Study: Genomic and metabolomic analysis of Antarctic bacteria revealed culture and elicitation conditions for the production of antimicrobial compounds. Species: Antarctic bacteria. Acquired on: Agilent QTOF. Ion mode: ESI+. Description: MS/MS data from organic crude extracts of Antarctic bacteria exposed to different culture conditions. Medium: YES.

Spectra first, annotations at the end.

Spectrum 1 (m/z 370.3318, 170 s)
55.054:789[C4H7+] 56.056:66 57.055:76 57.069:202[C4H9+] 67.053:38 68.046:22 70.065:69[C4H8N+] 72.080:999[C4H10N+] 73.083:62 79.054:24 106.085:26 157.084:25 322.144:23 353.415:28
Spectrum 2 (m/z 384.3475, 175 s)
55.054:566[C4H7+] 57.057:57 57.069:301[C4H9+] 59.049:21 67.053:82[C5H7+] 68.057:21 69.072:37 72.081:999[C4H10N+] 73.062:20 73.085:27 93.070:27 198.127:29
Spectrum 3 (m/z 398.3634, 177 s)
55.053:169[C4H7+] 56.048:57 57.031:73 57.055:100 57.070:413[C4H9+] 58.065:32 67.052:63 69.070:610[C5H9+] 71.083:48 73.067:38 81.069:25[C6H9+] 86.096:999[C5H12N+] 95.089:24 130.002:48

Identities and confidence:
1 (370.3318): Ion C22H44NO3+, likely [M+H]+ of C22H43NO3; structure open. Likely class: Carboxylic acids and derivatives.
2 (384.3475): Ion C23H46NO3+, likely [M+H]+ of C23H45NO3; structure open. Likely class: Carboxylic acids and derivatives.
3 (398.3634): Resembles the [M+H]+ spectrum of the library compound (CCCCCCCCCCCCCCCCCC(=O)NC(C(=O)O)C(C)C, m/z 384.3472); the precursor differs by +CH2. 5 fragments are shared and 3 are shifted. Likely C24H47NO3, observed as [M+H]+. The link is tentative.
